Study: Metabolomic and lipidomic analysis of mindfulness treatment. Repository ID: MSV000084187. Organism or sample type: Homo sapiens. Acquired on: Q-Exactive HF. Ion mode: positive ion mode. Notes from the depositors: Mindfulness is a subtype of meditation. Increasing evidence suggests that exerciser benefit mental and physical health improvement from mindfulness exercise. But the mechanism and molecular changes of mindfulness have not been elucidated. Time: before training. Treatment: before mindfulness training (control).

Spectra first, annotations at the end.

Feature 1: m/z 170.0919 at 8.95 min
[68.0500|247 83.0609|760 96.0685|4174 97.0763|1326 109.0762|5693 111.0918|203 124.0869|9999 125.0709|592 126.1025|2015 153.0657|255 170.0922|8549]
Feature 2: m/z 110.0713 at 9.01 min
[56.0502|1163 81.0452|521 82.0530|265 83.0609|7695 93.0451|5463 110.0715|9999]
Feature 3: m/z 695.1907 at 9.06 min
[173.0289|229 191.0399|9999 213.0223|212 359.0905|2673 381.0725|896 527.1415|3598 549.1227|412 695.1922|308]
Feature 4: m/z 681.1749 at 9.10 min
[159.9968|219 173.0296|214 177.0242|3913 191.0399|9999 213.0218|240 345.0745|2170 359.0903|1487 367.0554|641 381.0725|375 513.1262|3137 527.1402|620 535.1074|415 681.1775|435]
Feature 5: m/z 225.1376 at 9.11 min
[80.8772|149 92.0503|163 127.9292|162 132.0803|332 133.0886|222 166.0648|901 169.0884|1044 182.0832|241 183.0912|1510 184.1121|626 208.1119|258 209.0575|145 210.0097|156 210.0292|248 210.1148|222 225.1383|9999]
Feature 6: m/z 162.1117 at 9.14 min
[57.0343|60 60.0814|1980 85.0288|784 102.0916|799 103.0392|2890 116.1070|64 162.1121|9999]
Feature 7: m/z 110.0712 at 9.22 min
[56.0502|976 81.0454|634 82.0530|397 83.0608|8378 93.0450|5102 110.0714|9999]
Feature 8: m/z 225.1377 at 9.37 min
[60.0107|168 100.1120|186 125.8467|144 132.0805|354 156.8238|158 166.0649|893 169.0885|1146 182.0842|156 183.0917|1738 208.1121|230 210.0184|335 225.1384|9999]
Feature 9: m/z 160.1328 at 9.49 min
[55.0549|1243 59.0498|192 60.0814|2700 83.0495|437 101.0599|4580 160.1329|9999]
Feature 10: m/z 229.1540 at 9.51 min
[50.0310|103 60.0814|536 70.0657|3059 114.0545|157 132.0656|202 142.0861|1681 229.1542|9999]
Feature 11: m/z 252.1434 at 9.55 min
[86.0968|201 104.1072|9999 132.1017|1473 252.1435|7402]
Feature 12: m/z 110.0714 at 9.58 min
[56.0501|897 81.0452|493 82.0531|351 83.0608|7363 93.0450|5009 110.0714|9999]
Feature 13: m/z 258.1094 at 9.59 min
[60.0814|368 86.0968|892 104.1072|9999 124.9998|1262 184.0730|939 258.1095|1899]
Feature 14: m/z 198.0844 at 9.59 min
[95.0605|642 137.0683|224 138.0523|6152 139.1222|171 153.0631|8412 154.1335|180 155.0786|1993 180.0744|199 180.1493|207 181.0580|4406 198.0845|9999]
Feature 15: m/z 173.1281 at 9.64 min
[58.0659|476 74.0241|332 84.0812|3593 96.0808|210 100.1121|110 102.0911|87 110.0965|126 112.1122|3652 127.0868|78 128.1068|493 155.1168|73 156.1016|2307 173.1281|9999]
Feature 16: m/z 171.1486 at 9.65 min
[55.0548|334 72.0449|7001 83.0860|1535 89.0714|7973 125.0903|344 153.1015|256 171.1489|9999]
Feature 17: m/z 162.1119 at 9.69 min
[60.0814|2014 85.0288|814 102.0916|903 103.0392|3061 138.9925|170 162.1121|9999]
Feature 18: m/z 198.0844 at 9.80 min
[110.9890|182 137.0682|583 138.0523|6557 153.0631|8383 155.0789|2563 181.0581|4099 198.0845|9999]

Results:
1 (170.0919): Likely formula C7H11N3O2 ([M+H]+, ion C7H12N3O2+). (p = 1.00).
Assigned peaks: 83.0609 C4H7N2+ | 97.0763 C5H9N2+ | 109.0762 C6H9N2+ | 124.0869 C6H10N3+ | 125.0709 C6H9N2O+ | 126.1025 C6H12N3+ | 170.0922 C7H12N3O2+ (precursor)
Possible structures for C7H11N3O2 [M+H]+ (probability): 3-methylhistidine, Cn1cncc1CC(N)C(=O)O: 46% | 1-Methyl-L-histidine, Cn1cnc(CC(N)C(=O)O)c1: 19% | something else: 35%
2 (110.0713): The ion is C5H8N3+.
Assigned peaks: 56.0502 C3H6N+ | 81.0452 C4H5N2+ | 83.0609 C4H7N2+ | 93.0451 C5H5N2+ | 110.0715 C5H8N3+ (precursor)
3 (695.1907): No annotation.
4 (681.1749): No annotation.
5 (225.1376): The ion is C15H17N2+.
Assigned peaks: 92.0503 C6H6N+ | 132.0803 C9H10N+ | 166.0648 C12H8N+ | 169.0884 C12H11N+• | 182.0832 C12H10N2+• | 183.0912 C12H11N2+ | 184.1121 C13H14N+ | 208.1119 C15H14N+ | 210.1148 C14H14N2+• | 225.1383 C15H17N2+ (precursor)
6 (162.1117): The ion is C7H16NO3+.
Assigned peaks: 60.0814 C3H10N+ | 85.0288 C4H5O2+ | 102.0916 C5H12NO+ | 103.0392 C4H7O3+ | 162.1121 C7H16NO3+ (precursor)
7 (110.0712): Likely formula C5H7N3 ([M+H]+, ion C5H8N3+). (p = 0.91).
Assigned peaks: 56.0502 C3H6N+ | 81.0454 C4H5N2+ | 83.0608 C4H7N2+ | 93.0450 C5H5N2+ | 110.0714 C5H8N3+ (precursor)
Possible structures for C5H7N3 [M+H]+ (probability): 2-(1H-imidazol-5-yl)ethenamine, NC=Cc1cnc[nH]1: 7% | 3,4-diaminopyridine, N=c1cc[nH]cc1N: 4% | something else: 89%
8 (225.1377): Likely formula C15H16N2 ([M+H]+, ion C15H17N2+). (p = 0.86).
Assigned peaks: 132.0805 C9H10N+ | 166.0649 C12H8N+ | 169.0885 C12H11N+• | 183.0917 C12H11N2+ | 208.1121 C15H14N+ | 225.1384 C15H17N2+ (precursor)
9 (160.1328): The ion is C8H18NO2+. (p = 1.00).
Assigned peaks: 55.0549 C4H7+ | 59.0498 C3H7O+ | 60.0814 C3H10N+ | 83.0495 C5H7O+ | 101.0599 C5H9O2+ | 160.1329 C8H18NO2+ (precursor)
10 (229.1540): The ion is C11H21N2O3+.
Assigned peaks: 60.0814 C3H10N+ | 70.0657 C4H8N+ | 114.0545 C5H8NO2+ | 132.0656 C5H10NO3+ | 142.0861 C7H12NO2+ | 229.1542 C11H21N2O3+ (precursor)
Possible structures for C11H20N2O3 [M]+ (probability): Tmap, CC(C(=O)N1CCCC1C(=O)[O-])[N+](C)(C)C: 30% | something else: 70%
11 (252.1434): Best ion formula, uncertain: C10H22NO6+. (p = 0.80).
Assigned peaks: 104.1072 C5H14NO+ | 132.1017 C6H14NO2+ | 252.1435 C10H22NO6+ (precursor)
12 (110.0714): Likely formula C5H7N3 ([M+H]+, ion C5H8N3+). (p = 0.91).
Assigned peaks: 56.0501 C3H6N+ | 81.0452 C4H5N2+ | 83.0608 C4H7N2+ | 93.0450 C5H5N2+ | 110.0714 C5H8N3+ (precursor)
Possible structures for C5H7N3 [M+H]+ (probability): 2-(1H-imidazol-5-yl)ethenamine, NC=Cc1cnc[nH]1: 7% | 3,4-diaminopyridine, N=c1cc[nH]cc1N: 4% | something else: 89%
13 (258.1094): [M]+, C8H21NO6P, C[N+](C)(C)CCOP(=O)(O)OCC(O)CO, Glycero-3-phosphocholine [level 2].
Assigned peaks: 60.0814 C3H10N+ | 86.0968 C5H12N+ | 104.1072 C5H14NO+ | 124.9998 C2H6O4P+ | 184.0730 C5H15NO4P+ | 258.1095 C8H21NO6P+ (precursor)
14 (198.0844): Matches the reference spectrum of Citrulline. Formula C6H13N3O3, ion [M+Na]+, structure NC(=O)NCCCC(N)C(=O)O.
Assigned peaks: 137.0683 C5H10N2NaO+ | 138.0523 C5H9NNaO2+ | 153.0631 C5H10N2NaO2+ | 155.0786 C5H12N2NaO2+ | 181.0580 C6H10N2NaO3+ | 198.0845 C6H13N3NaO3+ (precursor)
15 (173.1281): Likely formula C8H16N2O2 ([M+H]+, ion C8H17N2O2+).
Assigned peaks: 58.0659 C3H8N+ | 74.0241 C2H4NO2+ | 84.0812 C5H10N+ | 96.0808 C6H10N+ | 112.1122 C7H14N+ | 128.1068 C7H14NO+ | 156.1016 C8H14NO2+ | 173.1281 C8H17N2O2+ (precursor)
Possible structures for C8H16N2O2 [M+H]+ (probability): 2-amino-3-(1-methylpyrrolidin-2-yl)propanoic acid, CN1CCCC1CC(N)C(=O)O: 18% | something else: 82%
16 (171.1486): Likely formula C9H18N2O ([M+H]+, ion C9H19N2O+).
Assigned peaks: 55.0548 C4H7+ | 72.0449 C3H6NO+ | 83.0860 C6H11+ | 89.0714 C3H9N2O+ | 171.1489 C9H19N2O+ (precursor)
Possible structures for C9H18N2O [M+H]+ (probability): 3-Cyclohexyl-1,1-dimethylurea, CN(C)C(=O)NC1CCCCC1: 28% | something else: 72%
17 (162.1119): The ion is C7H16NO3+. (p = 1.00).
Assigned peaks: 60.0814 C3H10N+ | 85.0288 C4H5O2+ | 102.0916 C5H12NO+ | 103.0392 C4H7O3+ | 162.1121 C7H16NO3+ (precursor)
18 (198.0844): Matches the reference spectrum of Citrulline. Formula C6H13N3O3, ion [M+Na]+, structure NC(=O)NCCCC(N)C(=O)O.
Assigned peaks: 137.0682 C5H10N2NaO+ | 138.0523 C5H9NNaO2+ | 153.0631 C5H10N2NaO2+ | 155.0789 C5H12N2NaO2+ | 181.0581 C6H10N2NaO3+ | 198.0845 C6H13N3NaO3+ (precursor)
